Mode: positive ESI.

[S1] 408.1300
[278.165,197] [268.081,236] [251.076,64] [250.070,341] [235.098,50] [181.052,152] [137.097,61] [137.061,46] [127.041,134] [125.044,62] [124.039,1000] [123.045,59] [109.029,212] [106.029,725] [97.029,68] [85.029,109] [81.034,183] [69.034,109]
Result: Ion C19H22NO9+, likely [M+H]+ of C19H21NO9; structure open. Likely class: Organooxygen compounds. (p = 0.94). Retention 117 s.
Structure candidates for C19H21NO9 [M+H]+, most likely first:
  7% COc1cc(O)ccc1OC1OC(COC(=O)c2cccnc2)C(O)C(O)C1O (in silico)
  3% COc1cc(OC2OC(COC(=O)c3cccnc3)C(O)C(O)C2O)ccc1O (in silico)
  90% something else
Peak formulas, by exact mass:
  268.081 C12H14NO6+ (C7H8O3 lost)
  250.070 C12H12NO5+ (C7H10O4 lost)
  137.097 C9H13O+
  137.061 C8H9O2+
  124.039 C6H6NO2+
  123.045 C7H7O2+
  109.029 C6H5O2+
  106.029 C6H4NO+
  97.029 C5H5O2+
  85.029 C4H5O2+
  81.034 C5H5O+
  69.034 C4H5O+

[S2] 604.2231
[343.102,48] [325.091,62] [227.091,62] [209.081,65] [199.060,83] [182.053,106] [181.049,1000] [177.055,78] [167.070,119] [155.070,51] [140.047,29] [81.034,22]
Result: Ion C26H38NO15+, likely [M+NH4]+ of C26H34O15; structure open. Likely class: Tannins. (p = 1.00). Retention 117 s.
Structure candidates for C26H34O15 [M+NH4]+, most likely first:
  45% COc1cc(C(=O)OCC2OC(OC(CO)C(O)c3cc(OC)c(O)c(OC)c3)C(O)C(O)C2O)cc(OC)c1O
  10% COc1cc(C(=O)OCC2OC(Oc3c(OC)cc(C(O)C(O)CO)cc3OC)C(O)C(O)C2O)cc(OC)c1O (in silico)
  45% something else
Peak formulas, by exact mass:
  343.102 C15H19O9+
  325.091 C15H17O8+
  227.091 C11H15O5+
  209.081 C11H13O4+
  199.060 C9H11O5+
  181.049 C9H9O4+
  177.055 C10H9O3+
  167.070 C9H11O3+
  155.070 C8H11O3+

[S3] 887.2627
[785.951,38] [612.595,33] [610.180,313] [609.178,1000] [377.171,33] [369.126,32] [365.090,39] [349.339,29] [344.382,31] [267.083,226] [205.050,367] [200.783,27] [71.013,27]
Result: No annotation. Retention 118 s.

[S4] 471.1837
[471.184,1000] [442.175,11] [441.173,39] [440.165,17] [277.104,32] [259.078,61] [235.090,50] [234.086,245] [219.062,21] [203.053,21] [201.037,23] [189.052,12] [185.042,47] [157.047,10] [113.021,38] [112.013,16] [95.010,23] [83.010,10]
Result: Ion C20H32NaO11+, likely [M+Na]+ of C20H32O11; structure open. Likely class: Benzene and substituted derivatives. (p = 1.00). Retention 118 s.
Structure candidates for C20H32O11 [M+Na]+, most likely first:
  19% COc1cc(CCCO)cc(OC)c1OC(CO)COC1OC(CO)C(O)C(O)C1O (in silico)
  13% COc1cc(OC(CO)COC2OC(CO)C(O)C(O)C2O)c(OC)cc1CCCO
  68% something else
Peak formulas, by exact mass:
  471.184 C20H32NaO11+ (precursor)
  441.173 C19H30NaO10+ (CH2O lost)
  277.104 C13H18NaO5+ (C7H14O6 lost)
  219.062 C10H12NaO4+
  203.053 C6H12NaO6+
  189.052 C9H10NaO3+
  185.042 C6H10NaO5+
  157.047 C5H10NaO4+
  113.021 C3H6NaO3+
  95.010 C3H4NaO2+
  83.010 C2H4NaO2+

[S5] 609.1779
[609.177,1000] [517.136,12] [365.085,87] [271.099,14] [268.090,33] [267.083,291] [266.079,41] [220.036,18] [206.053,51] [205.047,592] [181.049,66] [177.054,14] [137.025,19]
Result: Ion C26H34NaO15+, likely [M+Na]+ of C26H34O15; structure open. Likely class: Tannins. (p = 0.96). Retention 118 s.
Structure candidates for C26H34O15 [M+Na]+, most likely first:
  31% COc1cc(C(=O)OCC2OC(OC(CO)C(O)c3cc(OC)c(O)c(OC)c3)C(O)C(O)C2O)cc(OC)c1O
  11% COc1cc(C(=O)OCC2OC(Oc3c(OC)cc(C(O)C(O)CO)cc3OC)C(O)C(O)C2O)cc(OC)c1O (in silico)
  58% something else
Peak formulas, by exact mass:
  609.177 C26H34NaO15+ (precursor)
  205.047 C9H10NaO4+
  181.049 C9H9O4+

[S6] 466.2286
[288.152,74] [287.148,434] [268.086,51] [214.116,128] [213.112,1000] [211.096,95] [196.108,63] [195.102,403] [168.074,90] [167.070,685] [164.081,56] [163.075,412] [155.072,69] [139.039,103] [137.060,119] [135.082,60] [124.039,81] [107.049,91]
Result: Ion C20H36NO11+, likely [M+NH4]+ of C20H32O11; structure open. (p = 0.99). Retention 119 s.
Structure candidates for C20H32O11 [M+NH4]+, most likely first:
  14% COc1cc(CCCO)cc(OC)c1OC(CO)COC1OC(CO)C(O)C(O)C1O (in silico)
  6% COc1cc(OC(CO)COC2OC(CO)C(O)C(O)C2O)c(OC)cc1CCCO
  80% something else
Peak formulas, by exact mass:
  287.148 C14H23O6+ (C6H13NO5 lost)
  213.112 C11H17O4+
  211.096 C11H15O4+
  195.102 C11H15O3+
  167.070 C9H11O3+
  163.075 C10H11O2+
  139.039 C7H7O3+
  137.060 C8H9O2+
  135.082 C9H11O+
  107.049 C7H7O+

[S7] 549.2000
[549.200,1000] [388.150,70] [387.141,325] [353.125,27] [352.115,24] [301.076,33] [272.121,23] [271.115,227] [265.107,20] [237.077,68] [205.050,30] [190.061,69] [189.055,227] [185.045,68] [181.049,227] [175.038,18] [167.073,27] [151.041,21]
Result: No confident match or formula. Retention 119 s.

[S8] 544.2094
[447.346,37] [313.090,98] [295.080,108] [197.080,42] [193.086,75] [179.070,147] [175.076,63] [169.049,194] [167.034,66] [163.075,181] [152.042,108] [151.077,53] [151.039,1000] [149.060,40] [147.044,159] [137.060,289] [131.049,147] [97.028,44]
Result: Not annotated. Retention 120 s.

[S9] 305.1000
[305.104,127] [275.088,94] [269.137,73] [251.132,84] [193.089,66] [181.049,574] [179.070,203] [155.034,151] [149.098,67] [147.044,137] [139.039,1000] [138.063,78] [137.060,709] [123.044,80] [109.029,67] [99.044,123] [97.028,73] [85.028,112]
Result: Ion C16H17O6+, likely [M+H]+ of C16H16O6; structure open. (p = 0.92). Retention 121 s.
Peak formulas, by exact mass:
  305.104 C16H17O6+ (precursor)
  181.049 C9H9O4+ (C7H8O2 lost)
  179.070 C10H11O3+ (C6H6O3 lost)
  155.034 C7H7O4+ (C9H10O2 lost)
  147.044 C9H7O2+ (C7H10O4 lost)
  139.039 C7H7O3+ (C9H10O3 lost)
  137.060 C8H9O2+ (C8H8O4 lost)
  123.044 C7H7O2+ (C9H10O4 lost)
  109.029 C6H5O2+ (C10H12O4 lost)
  99.044 C5H7O2+
  97.028 C5H5O2+
  85.028 C4H5O2+

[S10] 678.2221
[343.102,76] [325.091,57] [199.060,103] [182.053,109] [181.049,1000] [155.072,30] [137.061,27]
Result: Ion C28H40NO18+, likely [M+NH4]+ of C28H36O18; structure open. Likely class: Tannins. (p = 0.98). Retention 126 s.
Peak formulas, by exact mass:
  343.102 C15H19O9+
  325.091 C15H17O8+
  199.060 C9H11O5+
  181.049 C9H9O4+

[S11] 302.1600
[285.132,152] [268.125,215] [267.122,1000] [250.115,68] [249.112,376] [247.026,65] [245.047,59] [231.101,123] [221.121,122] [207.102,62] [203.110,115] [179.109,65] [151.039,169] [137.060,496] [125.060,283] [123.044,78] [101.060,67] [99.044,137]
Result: Ion C14H24NO6+, likely [M+NH4]+ of C14H20O6; structure open. (p = 0.98). Retention 126 s.
Peak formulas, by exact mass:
  285.132 C14H21O6+ (NH3 lost)
  267.122 C14H19O5+ (H2O + NH3 lost)
  249.112 C14H17O4+ (2 H2O + NH3 lost)
  231.101 C14H15O3+ (H9NO3 lost)
  207.102 C12H15O3+ (C2H9NO3 lost)
  151.039 C8H7O3+ (C6H17NO3 lost)
  137.060 C8H9O2+ (C6H15NO4 lost)
  125.060 C7H9O2+ (C7H15NO4 lost)
  123.044 C7H7O2+ (C7H17NO4 lost)
  101.060 C5H9O2+
  99.044 C5H7O2+

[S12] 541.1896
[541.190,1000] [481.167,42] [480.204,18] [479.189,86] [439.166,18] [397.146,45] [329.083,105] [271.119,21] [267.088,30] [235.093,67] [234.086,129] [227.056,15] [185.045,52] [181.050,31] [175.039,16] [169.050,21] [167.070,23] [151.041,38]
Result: Ion C23H34NaO13+, likely [M+Na]+ of C23H34O13; structure open. Likely class: Saccharolipids. (p = 0.96). Retention 127 s.
Structure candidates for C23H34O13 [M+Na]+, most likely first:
  21% COc1cc(CCCO)cc(OC)c1OC1OC(COC(=O)CC(C)(O)CC(=O)O)C(O)C(O)C1O (in silico)
  79% something else
Peak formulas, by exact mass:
  541.190 C23H34NaO13+ (precursor)
  481.167 C21H30NaO11+ (C2H4O2 lost)
  479.189 C22H32NaO10+ (CH2O3 lost)
  329.083 C12H18NaO9+
  271.119 C13H19O6+
  267.088 C13H15O6+
  235.093 C11H16NaO4+
  227.056 C10H11O6+
  185.045 C8H9O5+
  181.050 C9H9O4+
  175.039 C10H7O3+
  169.050 C8H9O4+
  167.070 C9H11O3+

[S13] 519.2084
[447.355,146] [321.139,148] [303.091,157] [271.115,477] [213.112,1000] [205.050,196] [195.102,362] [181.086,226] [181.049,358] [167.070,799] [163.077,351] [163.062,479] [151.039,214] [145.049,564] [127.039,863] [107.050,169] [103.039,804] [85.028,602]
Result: Ion C23H35O13+, likely [M+H]+ of C23H34O13; structure open. (p = 0.93). Retention 127 s.
Peak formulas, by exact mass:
  303.091 C9H19O11+
  271.115 C13H19O6+
  213.112 C11H17O4+
  205.050 C11H9O4+
  195.102 C11H15O3+
  181.086 C10H13O3+
  181.049 C9H9O4+
  167.070 C9H11O3+
  151.039 C8H7O3+
  145.049 C6H9O4+
  127.039 C6H7O3+
  107.050 C7H7O+
  103.039 C4H7O3+
  85.028 C4H5O2+

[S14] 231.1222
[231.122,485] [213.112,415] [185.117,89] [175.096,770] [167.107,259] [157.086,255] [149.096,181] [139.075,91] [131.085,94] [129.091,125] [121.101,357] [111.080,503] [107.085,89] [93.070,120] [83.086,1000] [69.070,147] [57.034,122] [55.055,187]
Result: The ion is C11H19O5+. (p = 1.00). Retention 128 s.
Peak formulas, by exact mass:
  231.122 C11H19O5+ (precursor)
  213.112 C11H17O4+ (H2O lost)
  185.117 C10H17O3+ (CH2O2 lost)
  175.096 C8H15O4+ (C3H4O lost)
  167.107 C10H15O2+ (CH2O2 + H2O lost)
  157.086 C8H13O3+ (C3H6O2 lost)
  149.096 C10H13O+ (CH6O4 lost)
  139.075 C8H11O2+ (C3H8O3 lost)
  131.085 C10H11+ (CH8O5 lost)
  129.091 C7H13O2+ (C4H6O3 lost)
  121.101 C9H13+ (C2H6O5 lost)
  111.080 C7H11O+ (C4H8O4 lost)
  107.085 C8H11+ (C3H8O5 lost)
  93.070 C7H9+ (C4H10O5 lost)
  83.086 C6H11+ (C5H8O5 lost)
  69.070 C5H9+ (C6H10O5 lost)
  57.034 C3H5O+ (C8H14O4 lost)
  55.055 C4H7+ (C7H12O5 lost)

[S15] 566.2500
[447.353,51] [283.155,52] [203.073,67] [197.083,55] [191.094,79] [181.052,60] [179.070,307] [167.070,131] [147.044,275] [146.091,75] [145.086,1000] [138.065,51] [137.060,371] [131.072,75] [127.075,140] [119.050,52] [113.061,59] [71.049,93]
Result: Ion C24H40NO14+, likely [M+NH4]+ of C24H36O14; structure open. (p = 0.98). Retention 128 s.
Peak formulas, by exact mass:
  283.155 C15H23O5+
  179.070 C10H11O3+
  167.070 C9H11O3+
  147.044 C9H7O2+
  145.086 C7H13O3+
  137.060 C8H9O2+
  131.072 C6H11O3+
  127.075 C7H11O2+
  119.050 C8H7O+
  113.061 C6H9O2+
  71.049 C4H7O+

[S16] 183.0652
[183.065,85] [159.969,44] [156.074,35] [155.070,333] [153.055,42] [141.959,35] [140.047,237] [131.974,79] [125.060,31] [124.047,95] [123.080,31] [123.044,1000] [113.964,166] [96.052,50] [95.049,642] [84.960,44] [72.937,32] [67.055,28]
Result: Ion C9H11O4+, likely [M+H]+ of C9H10O4; structure open. (p = 0.97). Retention 128 s.
Structure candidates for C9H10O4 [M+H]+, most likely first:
  14% Syringaldehyde, COc1cc(C=O)cc(OC)c1O
  3% 5-hydroxy-2,4-dimethoxybenzaldehyde, COc1cc(OC)c(C=O)cc1O
  3% 4-hydroxy-2,5-dimethoxybenzaldehyde, COc1cc(C=O)c(OC)cc1O
  80% something else
Peak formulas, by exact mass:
  183.065 C9H11O4+ (precursor)
  155.070 C8H11O3+ (CO lost)
  153.055 C8H9O3+ (CH2O lost)
  123.044 C7H7O2+ (C2H4O2 lost)
  95.049 C6H7O+ (C3H4O3 lost)

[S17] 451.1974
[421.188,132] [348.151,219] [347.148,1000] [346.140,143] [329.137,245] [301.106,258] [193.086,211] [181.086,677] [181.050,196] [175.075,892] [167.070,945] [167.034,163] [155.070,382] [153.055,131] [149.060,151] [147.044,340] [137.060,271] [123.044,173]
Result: Ion C23H31O9+, likely [M+H]+ of C23H30O9; structure open. (p = 0.92). Retention 129 s.
Peak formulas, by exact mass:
  421.188 C22H29O8+ (CH2O lost)
  347.148 C19H23O6+ (C4H8O3 lost)
  329.137 C19H21O5+ (C4H10O4 lost)
  301.106 C17H17O5+ (C6H14O4 lost)
  193.086 C11H13O3+
  181.086 C10H13O3+
  181.050 C9H9O4+
  175.075 C11H11O2+
  167.070 C9H11O3+
  167.034 C8H7O4+
  155.070 C8H11O3+
  153.055 C8H9O3+
  149.060 C9H9O2+
  147.044 C9H7O2+
  137.060 C8H9O2+
  123.044 C7H7O2+

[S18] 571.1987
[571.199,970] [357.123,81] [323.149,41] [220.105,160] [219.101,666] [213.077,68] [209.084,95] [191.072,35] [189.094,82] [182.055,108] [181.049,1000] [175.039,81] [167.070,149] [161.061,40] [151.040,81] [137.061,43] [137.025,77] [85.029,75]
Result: Ion C24H36NaO14+, likely [M+Na]+ of C24H36O14; structure open. Another ion of the same compound would help confirm this. (p = 0.91). Retention 129 s.
Peak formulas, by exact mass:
  571.199 C24H36NaO14+ (precursor)
  219.101 C13H15O3+
  213.077 C10H13O5+
  181.049 C9H9O4+
  175.039 C10H7O3+
  167.070 C9H11O3+
  161.061 C10H9O2+
  151.040 C8H7O3+
  137.061 C8H9O2+
  85.029 C4H5O2+

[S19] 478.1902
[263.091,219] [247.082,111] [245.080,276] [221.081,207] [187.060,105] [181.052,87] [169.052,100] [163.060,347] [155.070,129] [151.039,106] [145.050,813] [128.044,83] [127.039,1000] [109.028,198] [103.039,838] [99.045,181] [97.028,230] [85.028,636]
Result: Ion C20H32NO12+, likely [M+NH4]+ of C20H28O12; structure open. (p = 0.96). Retention 130 s.
Peak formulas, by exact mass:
  247.082 C10H15O7+
  245.080 C14H13O4+
  221.081 C12H13O4+
  187.060 C8H11O5+
  163.060 C6H11O5+
  155.070 C8H11O3+
  151.039 C8H7O3+
  145.050 C6H9O4+
  127.039 C6H7O3+
  109.028 C6H5O2+
  103.039 C4H7O3+
  99.045 C5H7O2+
  97.028 C5H5O2+
  85.028 C4H5O2+

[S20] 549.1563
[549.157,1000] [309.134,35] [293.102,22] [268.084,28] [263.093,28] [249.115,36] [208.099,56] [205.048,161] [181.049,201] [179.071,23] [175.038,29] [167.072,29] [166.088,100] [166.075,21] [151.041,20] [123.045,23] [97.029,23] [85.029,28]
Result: Ion C24H30NaO13+, likely [M+Na]+ of C24H30O13; structure open. Likely class: Tannins. Another ion of the same compound would help confirm this. (p = 0.93). Retention 130 s.
Peak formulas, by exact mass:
  549.157 C24H30NaO13+ (precursor)
  309.134 C16H21O6+
  293.102 C15H17O6+
  263.093 C14H15O5+
  181.049 C9H9O4+
  179.071 C10H11O3+
  175.038 C10H7O3+
  123.045 C7H7O2+
  97.029 C5H5O2+
  85.029 C4H5O2+

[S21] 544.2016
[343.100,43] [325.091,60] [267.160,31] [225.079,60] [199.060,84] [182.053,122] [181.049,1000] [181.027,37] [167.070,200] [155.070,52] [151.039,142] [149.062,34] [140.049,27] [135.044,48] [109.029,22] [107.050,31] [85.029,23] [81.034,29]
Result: Ion C24H34NO13+, likely [M+NH4]+ of C24H30O13; structure open. (p = 0.98). Retention 131 s.
Structure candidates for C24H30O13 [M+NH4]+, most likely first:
  18% COc1cc(C(=O)OCC2OC(Oc3c(OC)cc(CO)cc3OC)C(O)C(O)C2O)cc(OC)c1O (in silico)
  3% COc1cc(COC2OC(COC(=O)c3cc(OC)c(O)c(OC)c3)C(O)C(O)C2O)cc(OC)c1O (in silico)
  79% something else
Peak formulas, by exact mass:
  343.100 C15H19O9+
  325.091 C15H17O8+
  199.060 C9H11O5+
  181.049 C9H9O4+
  167.070 C9H11O3+
  155.070 C8H11O3+
  151.039 C8H7O3+
  135.044 C8H7O2+

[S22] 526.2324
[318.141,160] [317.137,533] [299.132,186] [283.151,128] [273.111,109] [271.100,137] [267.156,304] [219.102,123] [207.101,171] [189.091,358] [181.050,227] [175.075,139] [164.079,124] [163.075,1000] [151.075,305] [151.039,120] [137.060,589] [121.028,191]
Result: Ion C25H36NO11+, likely [M+NH4]+ of C25H32O11; structure open. (p = 0.95). Retention 132 s.
Structure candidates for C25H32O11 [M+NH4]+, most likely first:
  7% 4,7'-Epoxy-3'-methoxy-4',5,9,9'-lignanetetrol 9'-glucoside, COc1cc(C2Oc3c(O)cc(CCCO)cc3C2COC2OC(CO)C(O)C(O)C2O)ccc1O
  4% COc1cc(CCCO)cc2c1OC(c1ccc(O)c(O)c1)C2COC1OC(CO)C(O)C(O)C1O (in silico)
  4% COc1cc(C2Oc3cc(CCCO)c(OC4OC(CO)C(O)C(O)C4O)cc3C2CO)ccc1O
  85% something else
Peak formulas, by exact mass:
  317.137 C18H21O5+
  299.132 C11H23O9+
  273.111 C16H17O4+
  271.100 C9H19O9+
  219.102 C13H15O3+
  207.101 C12H15O3+
  189.091 C12H13O2+
  181.050 C9H9O4+
  175.075 C11H11O2+
  163.075 C10H11O2+
  151.075 C9H11O2+
  151.039 C8H7O3+
  137.060 C8H9O2+
  121.028 C7H5O2+

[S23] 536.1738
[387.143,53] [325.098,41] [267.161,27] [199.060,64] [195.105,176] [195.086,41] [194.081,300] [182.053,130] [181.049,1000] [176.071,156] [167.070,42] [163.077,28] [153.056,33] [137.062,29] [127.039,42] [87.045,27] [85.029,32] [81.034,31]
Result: The ion is C25H30NO12+. Likely class: Tannins. (p = 0.98). Retention 133 s.
Peak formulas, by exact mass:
  387.143 C21H23O7+ (C4H7NO5 lost)
  199.060 C9H11O5+
  194.081 C10H12NO3+
  181.049 C9H9O4+
  176.071 C10H10NO2+
  167.070 C9H11O3+
  127.039 C6H7O3+

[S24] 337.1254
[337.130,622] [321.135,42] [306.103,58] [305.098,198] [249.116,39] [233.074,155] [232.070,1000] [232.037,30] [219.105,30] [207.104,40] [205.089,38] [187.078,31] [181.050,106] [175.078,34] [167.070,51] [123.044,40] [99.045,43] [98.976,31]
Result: No annotation. Retention 135 s.

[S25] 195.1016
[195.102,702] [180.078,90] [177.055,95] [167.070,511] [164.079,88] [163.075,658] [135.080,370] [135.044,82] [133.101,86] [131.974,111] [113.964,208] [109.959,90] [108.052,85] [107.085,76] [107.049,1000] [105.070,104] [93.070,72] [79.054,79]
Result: The ion is C11H15O3+. (p = 1.00). Retention 135 s.
Structure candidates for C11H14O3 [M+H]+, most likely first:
  15% 2,6-Dimethoxy-4-(1-propenyl)phenol, CC=Cc1cc(OC)c(O)c(OC)c1
  85% something else
Peak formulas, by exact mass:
  195.102 C11H15O3+ (precursor)
  167.070 C9H11O3+ (C2H4 lost)
  163.075 C10H11O2+ (CH4O lost)
  135.080 C9H11O+ (C2H4O2 lost)
  135.044 C8H7O2+ (C3H8O lost)
  133.101 C10H13+ (CH2O3 lost)
  107.085 C8H11+ (C3H4O3 lost)
  107.049 C7H7O+ (C4H8O2 lost)
  105.070 C8H9+ (C3H6O3 lost)
  93.070 C7H9+ (C4H6O3 lost)
  79.054 C6H7+ (C5H8O3 lost)

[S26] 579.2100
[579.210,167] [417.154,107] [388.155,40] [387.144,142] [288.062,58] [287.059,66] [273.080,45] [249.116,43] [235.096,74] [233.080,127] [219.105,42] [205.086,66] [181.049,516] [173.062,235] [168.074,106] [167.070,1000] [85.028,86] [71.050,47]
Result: The ion is C28H35O13+. Likely class: Lignan glycosides. (p = 1.00). Retention 135 s.
Structure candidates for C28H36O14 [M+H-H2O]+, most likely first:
  15% COc1cc(C2OCC3(OC4OC(CO)C(O)C(O)C4O)C(c4cc(OC)c(O)c(OC)c4)OCC23)cc(OC)c1O
  85% something else
Peak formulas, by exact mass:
  579.210 C28H35O13+ (precursor)
  417.154 C22H25O8+ (C6H10O5 lost)
  387.144 C21H23O7+ (C7H12O6 lost)
  287.059 C8H15O11+
  273.080 C8H17O10+
  235.096 C13H15O4+
  233.080 C13H13O4+
  205.086 C12H13O3+
  181.049 C9H9O4+
  167.070 C9H11O3+
  85.028 C4H5O2+
  71.050 C4H7O+

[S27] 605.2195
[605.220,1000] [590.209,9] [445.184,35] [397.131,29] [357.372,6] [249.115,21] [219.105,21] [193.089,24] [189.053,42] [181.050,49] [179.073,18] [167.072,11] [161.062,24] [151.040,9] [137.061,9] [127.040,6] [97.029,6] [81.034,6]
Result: Ion C28H38NaO13+, likely [M+Na]+ of C28H38O13; structure open. (p = 0.95). Retention 135 s.
Peak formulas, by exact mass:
  605.220 C28H38NaO13+ (precursor)
  181.050 C9H9O4+
  151.040 C8H7O3+
  137.061 C8H9O2+
  127.040 C6H7O3+
  97.029 C5H5O2+
  81.034 C5H5O+

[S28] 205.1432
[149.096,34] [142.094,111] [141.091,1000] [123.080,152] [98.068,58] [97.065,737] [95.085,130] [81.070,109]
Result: Ion C10H21O4+, likely [M+H]+ of C10H20O4; structure open. (p = 0.99). Retention 136 s.
Peak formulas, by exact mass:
  141.091 C8H13O2+ (C2H8O2 lost)
  97.065 C6H9O+ (C4H12O3 lost)
  95.085 C7H11+ (C3H10O4 lost)
  81.070 C6H9+ (C4H12O4 lost)

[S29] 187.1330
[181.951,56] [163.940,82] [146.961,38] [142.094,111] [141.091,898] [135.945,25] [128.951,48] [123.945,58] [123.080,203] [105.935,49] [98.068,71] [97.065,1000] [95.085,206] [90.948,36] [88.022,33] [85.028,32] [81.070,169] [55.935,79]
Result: Ion C10H19O3+, likely [M+H]+ of C10H18O3; structure open. (p = 0.94). Retention 136 s.
Structure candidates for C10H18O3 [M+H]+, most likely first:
  9% ethyl 3-(oxan-3-yl)propanoate, CCOC(=O)CCC1CCCOC1
  4% ethyl 2-(2-methyloxan-4-yl)acetate, CCOC(=O)CC1CCOC(C)C1
  87% something else
Peak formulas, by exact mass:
  141.091 C8H13O2+ (C2H6O lost)
  97.065 C6H9O+ (C4H10O2 lost)
  95.085 C7H11+ (C3H8O3 lost)
  81.070 C6H9+ (C4H10O3 lost)

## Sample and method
Organism: Homo sapiens
Acquired on: Q Exactive
Preparation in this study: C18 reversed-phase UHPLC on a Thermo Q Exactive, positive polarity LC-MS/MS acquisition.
Method: C18 RP-UHPLC, positive mode, Q Exactive
Material: feces
Project: ONR HumanStudy
Keywords: Sleep
